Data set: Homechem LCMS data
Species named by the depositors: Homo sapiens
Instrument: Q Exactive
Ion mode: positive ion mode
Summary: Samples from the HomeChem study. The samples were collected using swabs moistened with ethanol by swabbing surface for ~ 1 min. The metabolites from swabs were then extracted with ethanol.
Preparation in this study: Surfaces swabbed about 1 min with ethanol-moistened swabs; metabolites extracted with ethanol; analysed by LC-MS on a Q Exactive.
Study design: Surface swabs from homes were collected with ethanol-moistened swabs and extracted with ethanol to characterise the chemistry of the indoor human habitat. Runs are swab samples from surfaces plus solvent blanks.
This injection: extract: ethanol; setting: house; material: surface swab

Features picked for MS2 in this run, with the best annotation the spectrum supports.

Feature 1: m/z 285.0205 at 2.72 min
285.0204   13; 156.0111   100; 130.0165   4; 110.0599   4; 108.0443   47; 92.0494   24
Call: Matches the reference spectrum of Sulfachloropyridazine. Formula C10H9ClN4O2S, ion [M+H]+, structure c1(Cl)ccc(NS(=O)(=O)c2ccc(N)cc2)nn1.
Annotated peaks: 285.0204 C10H10ClN4O2S+ precursor; 156.0111 C6H6NO2S+ (piece *S(=O)(=O)c1ccc(N)cc1); 130.0165 C4H5ClN3+ (piece *Nc1ccc(Cl)nn1); 110.0599 C6H8NO+ (C4H2ClN3OS lost); 108.0443 C6H6NO+ (C4H4ClN3OS lost); 92.0494 C6H6N+ (piece *c1ccc(N)cc1)

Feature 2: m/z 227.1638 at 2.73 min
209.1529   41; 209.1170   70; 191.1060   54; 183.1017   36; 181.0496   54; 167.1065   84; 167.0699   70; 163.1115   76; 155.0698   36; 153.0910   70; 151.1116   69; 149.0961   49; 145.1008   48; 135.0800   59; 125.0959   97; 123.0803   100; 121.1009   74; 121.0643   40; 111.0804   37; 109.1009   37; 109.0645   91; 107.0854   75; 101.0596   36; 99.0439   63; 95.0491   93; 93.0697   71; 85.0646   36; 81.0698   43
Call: C13H23O3+; most likely C13H22O3 as [M+H]+. No structure assigned.
Annotated peaks: 209.1529 C13H21O2+ (H2O lost); 183.1017 C10H15O3+ (C3H8 lost); 167.1065 C10H15O2+ (C3H8O lost); 163.1115 C11H15O+ (C2H8O2 lost); 155.0698 C8H11O3+ (C5H12 lost); 153.0910 C9H13O2+ (C4H10O lost); 151.1116 C10H15O+ (C3H8O2 lost); 149.0961 C10H13O+ (C3H10O2 lost); 145.1008 C11H13+ (C2H10O3 lost); 123.0803 C8H11O+ (C5H12O2 lost); 121.1009 C9H13+ (C4H10O3 lost); 121.0643 C8H9O+ (C5H14O2 lost); 111.0804 C7H11O+ (C6H12O2 lost); 109.1009 C8H13+ (C5H10O3 lost); 109.0645 C7H9O+ (C6H14O2 lost); 107.0854 C8H11+ (C5H12O3 lost); 101.0596 C5H9O2+ (C8H14O lost); 99.0439 C5H7O2+ (C8H16O lost); 95.0491 C6H7O+ (C7H16O2 lost); 93.0697 C7H9+ (C6H14O3 lost); 85.0646 C5H9O+ (C8H14O2 lost); 81.0698 C6H9+ (C7H14O3 lost)
Possible structures for C13H22O3 [M+H]+ (probability): CC1=CC(O)CC(C)(C)C1(O)C=CC(C)O 0.10; other 0.90

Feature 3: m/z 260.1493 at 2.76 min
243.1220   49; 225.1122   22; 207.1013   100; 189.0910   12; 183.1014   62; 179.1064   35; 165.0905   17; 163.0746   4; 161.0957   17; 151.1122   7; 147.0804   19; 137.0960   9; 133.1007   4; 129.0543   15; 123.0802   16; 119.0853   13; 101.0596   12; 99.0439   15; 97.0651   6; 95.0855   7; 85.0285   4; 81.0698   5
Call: C12H22NO5+; most likely C12H18O5 as [M+NH4]+. No structure assigned.
Annotated peaks: 243.1220 C12H19O5+ (NH3 lost); 225.1122 C12H17O4+ (H2O + NH3 lost); 207.1013 C12H15O3+ (2 H2O + NH3 lost); 189.0910 C12H13O2+ (H9NO3 lost); 183.1014 C10H15O3+ (C2H7NO2 lost); 179.1064 C11H15O2+ (CH7NO3 lost); 165.0905 C10H13O2+ (C2H9NO3 lost); 163.0746 C10H11O2+ (C2H11NO3 lost); 161.0957 C11H13O+ (CH9NO4 lost); 151.1122 C10H15O+ (C2H7NO4 lost); 147.0804 C10H11O+ (C2H11NO4 lost); 137.0960 C9H13O+ (C3H9NO4 lost); 129.0543 C6H9O3+ (C6H13NO2 lost); 123.0802 C8H11O+ (C4H11NO4 lost); 119.0853 C9H11+ (C3H11NO5 lost); 101.0596 C5H9O2+ (C7H13NO3 lost); 99.0439 C5H7O2+ (C7H15NO3 lost); 97.0651 C6H9O+ (C6H13NO4 lost); 95.0855 C7H11+ (C5H11NO5 lost); 85.0285 C4H5O2+ (C8H17NO3 lost); 81.0698 C6H9+ (C6H13NO5 lost)
Possible structures for C12H18O5 [M+NH4]+ (probability): O=C(O)CC1CCC2OC3CC2(CCC3O)O1 0.09; 8-hydroxy-2,7-dimethyldeca-2,4-dienedioic acid, CC(=CC=CCC(C)C(O)CC(=O)O)C(=O)O 0.04; other 0.87

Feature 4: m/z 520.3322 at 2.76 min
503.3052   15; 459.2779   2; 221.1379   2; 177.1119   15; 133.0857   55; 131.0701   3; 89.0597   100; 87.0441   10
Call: Putatively undecaethylene glycol (C22H46O12, [M+NH4]+): OCCOCCOCCOCCOCCOCCOCCOCCOCCOCCOCCO. Class: Organic oxygen compounds / Organooxygen compounds.
Annotated peaks: 503.3052 C22H47O12+ (NH3 lost); 221.1379 C10H21O5+ (piece *CCOCCOCCOCCOCCO); 177.1119 C8H17O4+ (piece *CCOCCOCCOCCO); 133.0857 C6H13O3+ (piece *CCOCCOCCO); 131.0701 C6H11O3+; 89.0597 C4H9O2+ (piece *CCOCCO); 87.0441 C4H7O2+

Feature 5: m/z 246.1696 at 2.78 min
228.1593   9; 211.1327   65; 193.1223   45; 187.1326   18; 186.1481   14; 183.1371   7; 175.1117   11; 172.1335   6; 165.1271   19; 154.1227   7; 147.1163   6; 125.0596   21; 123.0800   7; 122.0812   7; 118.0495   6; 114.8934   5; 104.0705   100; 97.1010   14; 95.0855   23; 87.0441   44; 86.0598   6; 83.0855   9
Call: Composition C12H24NO4+; not identified further.
Annotated peaks: 228.1593 C12H22NO3+ (H2O lost); 211.1327 C12H19O3+ (H2O + NH3 lost); 193.1223 C12H17O2+ (2 H2O + NH3 lost); 187.1326 C10H19O3+ (C2H5NO lost); 186.1481 C10H20NO2+ (C2H4O2 lost); 183.1371 C11H19O2+ (CH5NO2 lost); 175.1117 C12H15O+ (H9NO3 lost); 172.1335 C9H18NO2+ (C3H6O2 lost); 165.1271 C11H17O+ (CH7NO3 lost); 154.1227 C9H16NO+ (C3H8O3 lost); 147.1163 C11H15+ (CH9NO4 lost); 125.0596 C7H9O2+ (C5H15NO2 lost); 123.0800 C8H11O+ (C4H13NO3 lost); 97.1010 C7H13+ (C5H11NO4 lost); 95.0855 C7H11+ (C5H13NO4 lost); 87.0441 C4H7O2+ (C8H17NO2 lost); 83.0855 C6H11+ (C6H13NO4 lost)

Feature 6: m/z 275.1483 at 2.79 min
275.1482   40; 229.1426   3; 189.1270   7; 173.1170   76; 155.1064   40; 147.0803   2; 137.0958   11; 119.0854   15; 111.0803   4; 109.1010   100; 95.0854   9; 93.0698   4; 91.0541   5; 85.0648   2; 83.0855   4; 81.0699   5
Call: Ion formula probably C13H23O6+.
Annotated peaks: 275.1482 C13H23O6+ precursor; 173.1170 C9H17O3+ (C4H6O3 lost); 155.1064 C9H15O2+ (C4H8O4 lost); 137.0958 C9H13O+ (C4H10O5 lost); 119.0854 C9H11+ (C4H12O6 lost); 109.1010 C8H13+ (C5H10O6 lost); 95.0854 C7H11+ (C6H12O6 lost); 91.0541 C7H7+ (C6H16O6 lost); 81.0699 C6H9+ (C7H14O6 lost)

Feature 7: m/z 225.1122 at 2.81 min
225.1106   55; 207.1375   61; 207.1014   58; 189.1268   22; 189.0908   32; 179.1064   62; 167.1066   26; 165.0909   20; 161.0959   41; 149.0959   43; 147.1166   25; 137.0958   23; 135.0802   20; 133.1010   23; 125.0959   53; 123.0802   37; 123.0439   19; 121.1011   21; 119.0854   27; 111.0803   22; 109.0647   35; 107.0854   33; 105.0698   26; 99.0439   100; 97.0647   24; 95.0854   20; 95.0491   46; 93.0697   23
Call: Composition C12H17O4+; not identified further. May be an in-source fragment of 3.
Annotated peaks: 225.1106 C12H17O4+ precursor; 207.1014 C12H15O3+ (H2O lost); 189.0908 C12H13O2+ (2 H2O lost); 179.1064 C11H15O2+ (CH2O2 lost); 167.1066 C10H15O2+ (C2H2O2 lost); 165.0909 C10H13O2+ (C2H4O2 lost); 161.0959 C11H13O+ (CH2O2 + H2O lost); 149.0959 C10H13O+ (C2H4O3 lost); 147.1166 C11H15+ (CH2O4 lost); 137.0958 C9H13O+ (C3H4O3 lost); 133.1010 C10H13+ (C2H4O4 lost); 123.0802 C8H11O+ (C4H6O3 lost); 123.0439 C7H7O2+ (C5H10O2 lost); 121.1011 C9H13+ (C3H4O4 lost); 119.0854 C9H11+ (C3H6O4 lost); 111.0803 C7H11O+ (C5H6O3 lost); 109.0647 C7H9O+ (C5H8O3 lost); 107.0854 C8H11+ (C4H6O4 lost); 105.0698 C8H9+ (C4H8O4 lost); 99.0439 C5H7O2+ (C7H10O2 lost); 97.0647 C6H9O+ (C6H8O3 lost); 95.0854 C7H11+ (C5H6O4 lost); 95.0491 C6H7O+ (C6H10O3 lost); 93.0697 C7H9+ (C5H8O4 lost)

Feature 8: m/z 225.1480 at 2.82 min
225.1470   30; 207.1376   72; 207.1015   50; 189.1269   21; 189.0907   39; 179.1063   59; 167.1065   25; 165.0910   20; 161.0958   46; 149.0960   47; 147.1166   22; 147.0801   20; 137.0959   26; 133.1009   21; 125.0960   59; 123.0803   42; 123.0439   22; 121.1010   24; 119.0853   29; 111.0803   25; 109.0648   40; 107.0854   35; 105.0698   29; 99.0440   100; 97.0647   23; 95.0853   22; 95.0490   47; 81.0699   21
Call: Composition C13H21O3+; not identified further.
Annotated peaks: 225.1470 C13H21O3+ precursor; 207.1376 C13H19O2+ (H2O lost); 189.1269 C13H17O+ (2 H2O lost); 179.1063 C11H15O2+ (C2H6O lost); 167.1065 C10H15O2+ (C3H6O lost); 165.0910 C10H13O2+ (C3H8O lost); 161.0958 C11H13O+ (C2H8O2 lost); 149.0960 C10H13O+ (C3H8O2 lost); 147.1166 C11H15+ (C2H6O3 lost); 147.0801 C10H11O+ (C3H10O2 lost); 137.0959 C9H13O+ (C4H8O2 lost); 133.1009 C10H13+ (C3H8O3 lost); 123.0803 C8H11O+ (C5H10O2 lost); 123.0439 C7H7O2+ (C6H14O lost); 121.1010 C9H13+ (C4H8O3 lost); 119.0853 C9H11+ (C4H10O3 lost); 111.0803 C7H11O+ (C6H10O2 lost); 109.0648 C7H9O+ (C6H12O2 lost); 107.0854 C8H11+ (C5H10O3 lost); 105.0698 C8H9+ (C5H12O3 lost); 99.0440 C5H7O2+ (C8H14O lost); 97.0647 C6H9O+ (C7H12O2 lost); 95.0853 C7H11+ (C6H10O3 lost); 95.0490 C6H7O+ (C7H14O2 lost); 81.0699 C6H9+ (C7H12O3 lost)

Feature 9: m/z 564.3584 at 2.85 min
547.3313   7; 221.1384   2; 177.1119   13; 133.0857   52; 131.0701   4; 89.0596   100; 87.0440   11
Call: Putatively dodecaethylene glycol (C24H50O13, [M+NH4]+): OCCOCCOCCOCCOCCOCCOCCOCCOCCOCCOCCOCCO. Class: Organic oxygen compounds > Organooxygen compounds.
Annotated peaks: 547.3313 C24H51O13+ (NH3 lost); 221.1384 C10H21O5+ (piece *CCOCCOCCOCCOCCO); 177.1119 C8H17O4+ (piece *CCOCCOCCOCCO); 133.0857 C6H13O3+ (piece *CCOCCOCCO); 131.0701 C6H11O3+; 89.0596 C4H9O2+ (piece *CCOCCO); 87.0440 C4H7O2+

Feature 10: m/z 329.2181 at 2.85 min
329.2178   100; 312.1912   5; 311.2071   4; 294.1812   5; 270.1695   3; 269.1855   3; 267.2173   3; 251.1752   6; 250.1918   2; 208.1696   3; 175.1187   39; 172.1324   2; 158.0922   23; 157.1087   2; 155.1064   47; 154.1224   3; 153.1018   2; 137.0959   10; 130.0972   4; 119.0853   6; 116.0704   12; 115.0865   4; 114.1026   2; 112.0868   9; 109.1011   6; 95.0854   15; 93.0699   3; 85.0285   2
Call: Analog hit: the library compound | CCCC=CC(=O)NC(CCCNC(=N)N)C(=O)O | [M+H]+ | delta +58.0419 | +C3H6O. Formula C15H28N4O4, [M+H]+. The link is tentative.
Annotated peaks: 329.2178 C15H29N4O4+ precursor; 312.1912 C15H26N3O4+ (NH3 lost); 311.2071 C15H27N4O3+ (H2O lost); 270.1695 C14H24NO4+ (CH5N3 lost); 269.1855 C14H25N2O3+ (CH4N2O lost); 251.1752 C14H23N2O2+ (CH6N2O2 lost); 175.1187 C6H15N4O2+ (C9H14O2 lost); 158.0922 C6H12N3O2+ (C9H17NO2 lost); 155.1064 C9H15O2+ (C6H14N4O2 lost); 137.0959 C9H13O+ (C6H16N4O3 lost); 130.0972 C5H12N3O+ (C10H17NO3 lost); 116.0704 C5H10NO2+; 115.0865 C5H11N2O+; 114.1026 C5H12N3+; 112.0868 C5H10N3+

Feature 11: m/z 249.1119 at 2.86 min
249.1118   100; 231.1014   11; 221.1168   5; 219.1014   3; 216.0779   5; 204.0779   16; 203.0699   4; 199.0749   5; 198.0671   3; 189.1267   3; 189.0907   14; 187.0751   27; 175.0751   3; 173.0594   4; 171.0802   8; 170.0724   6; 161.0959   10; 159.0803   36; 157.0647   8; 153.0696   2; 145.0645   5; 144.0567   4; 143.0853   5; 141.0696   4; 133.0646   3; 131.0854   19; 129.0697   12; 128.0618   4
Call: Composition C14H17O4+; not identified further.
Annotated peaks: 249.1118 C14H17O4+ precursor; 231.1014 C14H15O3+ (H2O lost); 221.1168 C13H17O3+ (CO lost); 219.1014 C13H15O3+ (CH2O lost); 216.0779 C13H12O3+•; 204.0779 C12H12O3+•; 203.0699 C12H11O3+ (C2H6O lost); 199.0749 C13H11O2+ (CH6O2 lost); 189.0907 C12H13O2+ (C2H4O2 lost); 187.0751 C12H11O2+ (C2H6O2 lost); 175.0751 C11H11O2+ (C3H6O2 lost); 173.0594 C11H9O2+ (C3H8O2 lost); 171.0802 C12H11O+ (C2H6O3 lost); 170.0724 C12H10O+•; 161.0959 C11H13O+ (C3H4O3 lost); 159.0803 C11H11O+ (C3H6O3 lost); 157.0647 C11H9O+ (C3H8O3 lost); 153.0696 C12H9+ (C2H8O4 lost); 145.0645 C10H9O+ (C4H8O3 lost); 144.0567 C10H8O+•; 143.0853 C11H11+ (C3H6O4 lost); 141.0696 C11H9+ (C3H8O4 lost); 133.0646 C9H9O+ (C5H8O3 lost); 131.0854 C10H11+ (C4H6O4 lost); 129.0697 C10H9+ (C4H8O4 lost); 128.0618 C10H8+•

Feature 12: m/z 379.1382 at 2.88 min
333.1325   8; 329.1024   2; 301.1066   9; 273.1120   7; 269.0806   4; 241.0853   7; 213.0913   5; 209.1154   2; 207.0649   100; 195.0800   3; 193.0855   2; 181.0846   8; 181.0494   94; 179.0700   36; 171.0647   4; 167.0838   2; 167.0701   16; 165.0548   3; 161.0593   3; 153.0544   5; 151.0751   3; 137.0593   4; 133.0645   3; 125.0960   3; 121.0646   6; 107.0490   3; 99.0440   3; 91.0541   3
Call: Composition C19H23O8+; not identified further.
Annotated peaks: 333.1325 C18H21O6+ (CH2O2 lost); 301.1066 C17H17O5+ (C2H6O3 lost); 273.1120 C16H17O4+ (C3H6O4 lost); 241.0853 C15H13O3+ (C4H10O5 lost); 213.0913 C14H13O2+ (C5H10O6 lost); 207.0649 C11H11O4+ (C8H12O4 lost); 181.0494 C9H9O4+ (C10H14O4 lost); 179.0700 C10H11O3+; 171.0647 C8H11O4+; 167.0701 C9H11O3+; 153.0544 C8H9O3+; 121.0646 C8H9O+

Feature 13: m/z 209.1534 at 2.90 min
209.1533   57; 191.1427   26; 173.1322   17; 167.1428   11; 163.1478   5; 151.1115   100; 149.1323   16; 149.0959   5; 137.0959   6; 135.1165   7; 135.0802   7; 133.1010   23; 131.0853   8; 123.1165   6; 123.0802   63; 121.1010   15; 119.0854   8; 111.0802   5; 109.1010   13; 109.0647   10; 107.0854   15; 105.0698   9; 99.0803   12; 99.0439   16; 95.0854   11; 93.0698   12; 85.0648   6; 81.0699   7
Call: Composition C13H21O2+; not identified further.
Annotated peaks: 209.1533 C13H21O2+ precursor; 191.1427 C13H19O+ (H2O lost); 173.1322 C13H17+ (2 H2O lost); 167.1428 C11H19O+ (C2H2O lost); 163.1478 C12H19+ (CH2O2 lost); 151.1115 C10H15O+ (C3H6O lost); 149.1323 C11H17+ (C2H4O2 lost); 149.0959 C10H13O+ (C3H8O lost); 137.0959 C9H13O+ (C4H8O lost); 135.1165 C10H15+ (C3H6O2 lost); 133.1010 C10H13+ (C3H8O2 lost); 131.0853 C10H11+ (C3H10O2 lost); 123.1165 C9H15+ (C4H6O2 lost); 123.0802 C8H11O+ (C5H10O lost); 121.1010 C9H13+ (C4H8O2 lost); 119.0854 C9H11+ (C4H10O2 lost); 111.0802 C7H11O+ (C6H10O lost); 109.1010 C8H13+ (C5H8O2 lost); 109.0647 C7H9O+ (C6H12O lost); 107.0854 C8H11+ (C5H10O2 lost); 105.0698 C8H9+ (C5H12O2 lost); 99.0803 C6H11O+ (C7H10O lost); 99.0439 C5H7O2+ (C8H14 lost); 95.0854 C7H11+ (C6H10O2 lost); 93.0698 C7H9+ (C6H12O2 lost); 85.0648 C5H9O+ (C8H12O lost); 81.0699 C6H9+ (C7H12O2 lost)

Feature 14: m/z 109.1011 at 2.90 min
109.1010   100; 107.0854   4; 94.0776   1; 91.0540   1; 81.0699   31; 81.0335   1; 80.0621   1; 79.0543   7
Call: Composition C8H13+; not identified further.
Annotated peaks: 109.1010 C8H13+ precursor; 81.0699 C6H9+ (C2H4 lost); 79.0543 C6H7+ (C2H6 lost)

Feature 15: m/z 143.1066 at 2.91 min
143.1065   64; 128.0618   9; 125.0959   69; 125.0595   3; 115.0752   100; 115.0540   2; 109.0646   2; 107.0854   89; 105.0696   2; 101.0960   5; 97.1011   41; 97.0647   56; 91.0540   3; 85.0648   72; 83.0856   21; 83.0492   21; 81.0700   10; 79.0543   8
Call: C8H15O2+; most likely C8H14O2 as [M+H]+. No structure assigned.
Annotated peaks: 143.1065 C8H15O2+ precursor; 115.0752 C6H11O2+ (C2H4 lost); 107.0854 C8H11+ (2 H2O lost); 101.0960 C6H13O+ (C2H2O lost); 97.1011 C7H13+ (CH2O2 lost); 97.0647 C6H9O+ (C2H6O lost); 85.0648 C5H9O+ (C3H6O lost); 83.0856 C6H11+ (C2H4O2 lost); 83.0492 C5H7O+ (C3H8O lost); 81.0700 C6H9+ (C2H6O2 lost); 79.0543 C6H7+ (C2H8O2 lost)

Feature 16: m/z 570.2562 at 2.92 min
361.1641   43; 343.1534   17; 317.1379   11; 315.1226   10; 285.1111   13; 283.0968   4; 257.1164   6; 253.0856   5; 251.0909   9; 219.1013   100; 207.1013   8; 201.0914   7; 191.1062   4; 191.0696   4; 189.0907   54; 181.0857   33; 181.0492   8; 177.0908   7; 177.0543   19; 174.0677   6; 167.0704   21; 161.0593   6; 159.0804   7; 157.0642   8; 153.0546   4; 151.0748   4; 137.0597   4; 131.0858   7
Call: C27H40NO12+; most likely C27H36O12 as [M+NH4]+. No structure assigned.
Annotated peaks: 361.1641 C20H25O6+; 343.1534 C20H23O5+; 317.1379 C18H21O5+; 315.1226 C18H19O5+; 285.1111 C17H17O4+; 283.0968 C17H15O4+; 257.1164 C16H17O3+; 253.0856 C16H13O3+; 251.0909 C13H15O5+; 219.1013 C13H15O3+; 207.1013 C12H15O3+; 201.0914 C13H13O2+; 189.0907 C12H13O2+; 181.0857 C10H13O3+; 181.0492 C9H9O4+; 177.0908 C11H13O2+; 177.0543 C10H9O3+; 167.0704 C9H11O3+; 161.0593 C10H9O2+; 159.0804 C11H11O+; 157.0642 C11H9O+; 153.0546 C8H9O3+; 137.0597 C8H9O2+; 131.0858 C10H11+

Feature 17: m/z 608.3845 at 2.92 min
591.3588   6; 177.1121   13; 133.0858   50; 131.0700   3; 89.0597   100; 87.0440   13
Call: [M+NH4]+ of C26H54O14. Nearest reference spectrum HO-PEG13-OH, OCCOCCOCCOCCOCCOCCOCCOCCOCCOCCOCCOCCOCCO; the fit is partial, so an isomer is as likely.
Annotated peaks: 177.1121 C8H17O4+; 133.0858 C6H13O3+; 89.0597 C4H9O2+; 87.0440 C4H7O2+

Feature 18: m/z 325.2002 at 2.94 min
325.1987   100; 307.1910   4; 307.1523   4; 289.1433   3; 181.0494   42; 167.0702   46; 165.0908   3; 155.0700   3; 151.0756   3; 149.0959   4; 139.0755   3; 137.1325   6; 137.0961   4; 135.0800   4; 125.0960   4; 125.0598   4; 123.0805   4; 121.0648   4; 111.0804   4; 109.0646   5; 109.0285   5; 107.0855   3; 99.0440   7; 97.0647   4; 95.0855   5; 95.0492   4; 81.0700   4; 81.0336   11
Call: Level 4: C18H29O5+.
Annotated peaks: 325.1987 C18H29O5+ precursor; 307.1910 C18H27O4+ (H2O lost); 181.0494 C9H9O4+ (C9H20O lost); 167.0702 C9H11O3+ (C9H18O2 lost); 165.0908 C10H13O2+ (C8H16O3 lost); 155.0700 C8H11O3+ (C10H18O2 lost); 151.0756 C9H11O2+ (C9H18O3 lost); 149.0959 C10H13O+ (C8H16O4 lost); 139.0755 C8H11O2+ (C10H18O3 lost); 137.1325 C10H17+ (C8H12O5 lost); 137.0961 C9H13O+ (C9H16O4 lost); 125.0598 C7H9O2+; 123.0805 C8H11O+; 121.0648 C8H9O+; 111.0804 C7H11O+; 109.0646 C7H9O+; 109.0285 C6H5O2+; 107.0855 C8H11+; 99.0440 C5H7O2+; 97.0647 C6H9O+; 95.0855 C7H11+; 95.0492 C6H7O+; 81.0700 C6H9+; 81.0336 C5H5O+

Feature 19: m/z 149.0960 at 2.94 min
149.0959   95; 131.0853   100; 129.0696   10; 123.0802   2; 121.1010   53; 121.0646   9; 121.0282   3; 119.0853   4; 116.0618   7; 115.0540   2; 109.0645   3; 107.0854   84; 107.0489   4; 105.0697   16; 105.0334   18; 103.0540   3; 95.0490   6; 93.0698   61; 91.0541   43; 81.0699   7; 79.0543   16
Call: Composition C10H13O+; not identified further.
Annotated peaks: 149.0959 C10H13O+ precursor; 131.0853 C10H11+ (H2O lost); 121.1010 C9H13+ (CO lost); 121.0646 C8H9O+ (C2H4 lost); 119.0853 C9H11+ (CH2O lost); 107.0854 C8H11+ (C2H2O lost); 105.0697 C8H9+ (C2H4O lost); 105.0334 C7H5O+ (C3H8 lost); 95.0490 C6H7O+ (C4H6 lost); 93.0698 C7H9+ (C3H4O lost); 91.0541 C7H7+ (C3H6O lost); 81.0699 C6H9+ (C4H4O lost); 79.0543 C6H7+ (C4H6O lost)

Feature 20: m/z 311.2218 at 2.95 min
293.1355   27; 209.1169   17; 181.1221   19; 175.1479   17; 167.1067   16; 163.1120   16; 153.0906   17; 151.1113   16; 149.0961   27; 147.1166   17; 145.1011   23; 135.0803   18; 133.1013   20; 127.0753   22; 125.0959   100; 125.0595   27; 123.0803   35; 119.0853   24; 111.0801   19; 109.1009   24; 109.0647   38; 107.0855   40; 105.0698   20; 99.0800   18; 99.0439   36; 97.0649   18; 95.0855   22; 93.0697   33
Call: Composition C18H31O4+; not identified further.
Annotated peaks: 209.1169 C12H17O3+ (C6H14O lost); 181.1221 C11H17O2+ (C7H14O2 lost); 175.1479 C13H19+ (C5H12O4 lost); 167.1067 C10H15O2+ (C8H16O2 lost); 163.1120 C11H15O+ (C7H16O3 lost); 153.0906 C9H13O2+ (C9H18O2 lost); 151.1113 C10H15O+ (C8H16O3 lost); 149.0961 C10H13O+ (C8H18O3 lost); 147.1166 C11H15+ (C7H16O4 lost); 145.1011 C11H13+ (C7H18O4 lost); 133.1013 C10H13+ (C8H18O4 lost); 127.0753 C7H11O2+ (C11H20O2 lost); 125.0595 C7H9O2+ (C11H22O2 lost); 123.0803 C8H11O+ (C10H20O3 lost); 119.0853 C9H11+ (C9H20O4 lost); 111.0801 C7H11O+; 109.1009 C8H13+; 109.0647 C7H9O+; 107.0855 C8H11+; 105.0698 C8H9+; 99.0800 C6H11O+; 99.0439 C5H7O2+; 97.0649 C6H9O+; 95.0855 C7H11+; 93.0697 C7H9+

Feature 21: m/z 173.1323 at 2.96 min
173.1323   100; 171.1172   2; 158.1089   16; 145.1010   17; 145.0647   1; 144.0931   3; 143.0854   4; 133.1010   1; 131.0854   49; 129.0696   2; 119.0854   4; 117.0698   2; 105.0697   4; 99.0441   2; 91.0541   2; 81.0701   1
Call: Composition C13H17+; not identified further.
Annotated peaks: 173.1323 C13H17+ precursor; 158.1089 C12H14+•; 145.1010 C11H13+ (C2H4 lost); 143.0854 C11H11+ (C2H6 lost); 131.0854 C10H11+ (C3H6 lost); 129.0696 C10H9+ (C3H8 lost); 119.0854 C9H11+ (C4H6 lost); 117.0698 C9H9+ (C4H8 lost); 105.0697 C8H9+ (C5H8 lost); 91.0541 C7H7+ (C6H10 lost)
Possible structures (probability): 4,6,7-trimethyl-1,2,3,4-tetrahydronaphthalen-1-ol, Cc1cc2c(cc1C)C(O)CCC2C as [M+H-H2O]+ 0.10; 2,2,4,7-tetramethyl-1,3-dihydroinden-1-ol, Cc1ccc(C)c2c1CC(C)(C)C2O as [M+H-H2O]+ 0.04; 1,1,6-Trimethyl-1,2-dihydronaphthalene, Cc1ccc2c(c1)C=CCC2(C)C as [M+H]+ 0.03; other 0.83

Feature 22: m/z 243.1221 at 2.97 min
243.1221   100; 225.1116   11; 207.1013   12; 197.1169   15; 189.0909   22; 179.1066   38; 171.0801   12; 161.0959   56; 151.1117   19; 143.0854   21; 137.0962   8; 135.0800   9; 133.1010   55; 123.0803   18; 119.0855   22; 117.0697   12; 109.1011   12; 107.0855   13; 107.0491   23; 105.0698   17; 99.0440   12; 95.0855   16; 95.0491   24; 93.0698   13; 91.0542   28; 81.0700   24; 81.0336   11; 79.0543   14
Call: Composition C12H19O5+; not identified further.
Annotated peaks: 243.1221 C12H19O5+ precursor; 225.1116 C12H17O4+ (H2O lost); 207.1013 C12H15O3+ (2 H2O lost); 197.1169 C11H17O3+ (CH2O2 lost); 189.0909 C12H13O2+ (3 H2O lost); 179.1066 C11H15O2+ (CH2O2 + H2O lost); 171.0801 C12H11O+ (H8O4 lost); 161.0959 C11H13O+ (CH6O4 lost); 151.1117 C10H15O+ (C2H4O4 lost); 143.0854 C11H11+ (CH8O5 lost); 137.0962 C9H13O+ (C3H6O4 lost); 133.1010 C10H13+ (C2H6O5 lost); 123.0803 C8H11O+ (C4H8O4 lost); 119.0855 C9H11+ (C3H8O5 lost); 117.0697 C9H9+ (C3H10O5 lost); 109.1011 C8H13+ (C4H6O5 lost); 107.0855 C8H11+ (C4H8O5 lost); 107.0491 C7H7O+ (C5H12O4 lost); 105.0698 C8H9+ (C4H10O5 lost); 99.0440 C5H7O2+ (C7H12O3 lost); 95.0855 C7H11+ (C5H8O5 lost); 95.0491 C6H7O+ (C6H12O4 lost); 93.0698 C7H9+ (C5H10O5 lost); 91.0542 C7H7+ (C5H12O5 lost); 81.0700 C6H9+ (C6H10O5 lost); 81.0336 C5H5O+ (C7H14O4 lost); 79.0543 C6H7+ (C6H12O5 lost)
